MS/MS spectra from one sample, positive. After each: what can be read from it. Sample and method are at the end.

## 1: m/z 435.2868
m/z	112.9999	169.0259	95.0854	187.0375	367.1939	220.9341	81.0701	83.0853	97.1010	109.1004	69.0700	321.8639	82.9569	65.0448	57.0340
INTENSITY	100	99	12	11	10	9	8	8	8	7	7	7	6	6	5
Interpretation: Likely formula C22H43O6P ([M+H]+, ion C22H44O6P+). (p = 0.97). RT = 453 s.
Annotated peaks: m/z 57.0340 C3H5O+; m/z 69.0700 C5H9+; m/z 81.0701 C6H9+; m/z 83.0853 C6H11+; m/z 95.0854 C7H11+; m/z 97.1010 C7H13+; m/z 109.1004 C8H13+; m/z 112.9999 CH6O4P+; m/z 169.0259 C4H10O5P+; m/z 187.0375 C4H12O6P+
Possible structures for C22H43O6P [M+H]+ (probability): CCCCCCCCC=CCCCCCCC=COCC(O)COP(=O)(O)OC (in silico): 0.15; something else: 0.85

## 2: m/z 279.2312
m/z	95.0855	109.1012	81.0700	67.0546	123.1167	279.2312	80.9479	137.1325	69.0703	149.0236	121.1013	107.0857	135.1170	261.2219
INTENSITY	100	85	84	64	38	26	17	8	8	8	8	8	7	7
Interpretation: The ion is C18H31O2+. (p = 1.00). RT = 446 s.
Annotated peaks: m/z 67.0546 C5H7+; m/z 69.0703 C5H9+; m/z 81.0700 C6H9+; m/z 95.0855 C7H11+; m/z 107.0857 C8H11+; m/z 109.1012 C8H13+; m/z 121.1013 C9H13+; m/z 123.1167 C9H15+; m/z 135.1170 C10H15+; m/z 137.1325 C10H17+; m/z 261.2219 C18H29O+ (loss of H2O); m/z 279.2312 precursor

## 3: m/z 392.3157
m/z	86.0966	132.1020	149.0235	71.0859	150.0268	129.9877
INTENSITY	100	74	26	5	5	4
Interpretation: Likely formula C24H41NO3 ([M+H]+, ion C24H42NO3+). (p = 0.97). RT = 440 s.
Annotated peaks: m/z 71.0859 C5H11+; m/z 86.0966 C5H12N+; m/z 132.1020 C6H14NO2+; m/z 149.0235 C8H5O3+

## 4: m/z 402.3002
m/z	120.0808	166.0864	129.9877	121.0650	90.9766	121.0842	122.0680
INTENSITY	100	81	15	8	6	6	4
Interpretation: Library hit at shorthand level: FA 16:1 amide of phenylalanine | C25H39NO3 | [M+H]+. RT = 452 s.
Annotated peaks: m/z 120.0808 C8H10N+; m/z 166.0864 C9H12NO2+

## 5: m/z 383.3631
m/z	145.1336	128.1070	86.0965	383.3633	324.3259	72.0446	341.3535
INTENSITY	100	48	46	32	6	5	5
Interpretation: Likely formula C23H46N2O2 ([M+H]+, ion C23H47N2O2+). (p = 0.99). RT = 442 s.
Annotated peaks: m/z 72.0446 C3H6NO+; m/z 86.0965 C5H12N+; m/z 128.1070 C7H14NO+; m/z 145.1336 C7H17N2O+; m/z 324.3259 C21H42NO+ (loss of C2H5NO); m/z 341.3535 C21H45N2O+ (loss of C2H2O); m/z 383.3633 precursor
Possible structures for C23H46N2O2 [M+H]+ (probability): CCCCCCCCCCCCCCCC(=O)NCCCCCNC(C)=O (in silico): 0.19; something else: 0.81

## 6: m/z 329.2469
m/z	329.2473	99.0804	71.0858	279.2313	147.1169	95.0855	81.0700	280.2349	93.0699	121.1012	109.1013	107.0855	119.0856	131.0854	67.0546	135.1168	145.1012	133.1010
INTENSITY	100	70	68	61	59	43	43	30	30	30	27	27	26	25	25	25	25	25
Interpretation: The ion is C22H33O2+. (p = 1.00). RT = 454 s.
Annotated peaks: m/z 67.0546 C5H7+; m/z 71.0858 C5H11+; m/z 81.0700 C6H9+; m/z 93.0699 C7H9+; m/z 95.0855 C7H11+; m/z 99.0804 C6H11O+; m/z 107.0855 C8H11+; m/z 109.1013 C8H13+; m/z 119.0856 C9H11+; m/z 121.1012 C9H13+; m/z 131.0854 C10H11+; m/z 133.1010 C10H13+; m/z 135.1168 C10H15+; m/z 145.1012 C11H13+; m/z 147.1169 C11H15+; m/z 279.2313 C18H31O2+ (loss of C4H2); m/z 329.2473 precursor

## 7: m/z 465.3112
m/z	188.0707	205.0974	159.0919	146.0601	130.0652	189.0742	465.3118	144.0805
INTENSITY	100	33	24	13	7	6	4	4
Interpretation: Likely formula C29H40N2O3 ([M+H]+, ion C29H41N2O3+). Likely class: Carboxylic acids and derivatives. (p = 1.00). RT = 432 s.
Annotated peaks: m/z 130.0652 C9H8N+; m/z 144.0805 C10H10N+; m/z 146.0601 C9H8NO+; m/z 159.0919 C10H11N2+; m/z 188.0707 C11H10NO2+; m/z 205.0974 C11H13N2O2+; m/z 465.3118 precursor

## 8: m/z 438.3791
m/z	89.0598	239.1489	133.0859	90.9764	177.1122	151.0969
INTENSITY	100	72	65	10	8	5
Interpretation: Likely formula C23H48O6 ([M+NH4]+, ion C23H52NO6+). (p = 0.90). RT = 433 s.
Annotated peaks: m/z 151.0969 C6H15O4+; m/z 239.1489 C10H23O6+
Possible structures for C23H48O6 [M+NH4]+ (probability): 2-[2-[2-[2-(2-tridecoxyethoxy)ethoxy]ethoxy]ethoxy]ethanol, CCCCCCCCCCCCCOCCOCCOCCOCCOCCO: 0.13; CCCCCCCCCCCC(C)OCCOCCOCCOCCOCCO (in silico): 0.08; CCCCCCCC(CCCCC)OCCOCCOCCOCCOCCO: 0.03; something else: 0.76

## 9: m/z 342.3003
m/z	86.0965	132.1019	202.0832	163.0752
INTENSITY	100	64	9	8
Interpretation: Leu-C14:0, C20H39NO3, [M+H]+, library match (level 2). SMILES CCCCCCCCCCCCCC(=O)NC(CC(C)C)C(=O)O The spectrum does not place double bonds or branches. RT = 442 s.
Annotated peaks: m/z 86.0965 C5H12N+; m/z 132.1019 C6H14NO2+

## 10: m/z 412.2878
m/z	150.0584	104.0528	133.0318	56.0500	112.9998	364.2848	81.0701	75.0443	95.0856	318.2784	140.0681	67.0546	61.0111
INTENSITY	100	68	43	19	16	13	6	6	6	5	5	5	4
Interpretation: Likely formula C23H41NO3S ([M+H]+, ion C23H42NO3S+). (p = 0.97). RT = 445 s.
Annotated peaks: m/z 56.0500 C3H6N+; m/z 61.0111 C2H5S+; m/z 67.0546 C5H7+; m/z 75.0443 C3H7O2+; m/z 81.0701 C6H9+; m/z 95.0856 C7H11+; m/z 104.0528 C4H10NS+; m/z 133.0318 C5H9O2S+; m/z 150.0584 C5H12NO2S+; m/z 318.2784 C21H36NO+ (loss of C2H6O2S); m/z 364.2848 C22H38NO3+ (loss of CH4S)

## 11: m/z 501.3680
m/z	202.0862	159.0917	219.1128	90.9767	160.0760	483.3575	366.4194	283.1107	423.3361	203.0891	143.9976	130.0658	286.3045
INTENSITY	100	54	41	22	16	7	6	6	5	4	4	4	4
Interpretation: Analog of 3-hydroxyoctadecanoyl tryptophan (CCCCCCCCCCCCCCCC(O)CC(=O)NC(Cc1c[nH]c2ccccc12)C(=O)O); mass difference +14.0157, +CH2. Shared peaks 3, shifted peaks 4. So [M+H]+ of C30H48N2O4. Probably one more CH2 (methylated form or homolog); the site is not known. The scaffold is a hypothesis. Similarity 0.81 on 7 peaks. RT = 441 s.
Annotated peaks: m/z 130.0658 C9H8N+; m/z 159.0917 C10H11N2+; m/z 160.0760 C10H10NO+; m/z 202.0862 C12H12NO2+; m/z 219.1128 C12H15N2O2+; m/z 423.3361 C28H43N2O+ (loss of C2H6O3); m/z 483.3575 C30H47N2O3+ (loss of H2O)

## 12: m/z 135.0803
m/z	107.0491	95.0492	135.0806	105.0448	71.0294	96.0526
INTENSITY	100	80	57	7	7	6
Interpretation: The ion is C9H11O+. (p = 1.00). RT = 436 s.
Annotated peaks: m/z 95.0492 C6H7O+ (loss of C3H4); m/z 107.0491 C7H7O+ (loss of C2H4); m/z 135.0806 precursor

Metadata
Sample origin: Homo sapiens
Instrument: Q Exactive
Preparation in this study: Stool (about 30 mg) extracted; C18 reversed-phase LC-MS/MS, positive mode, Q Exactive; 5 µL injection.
Sample: clinical group: inflammatory bowel disease; material: feces; method: C18 reversed-phase, positive mode, Q Exactive
Data set: SEED - Hyperbaric
MassIVE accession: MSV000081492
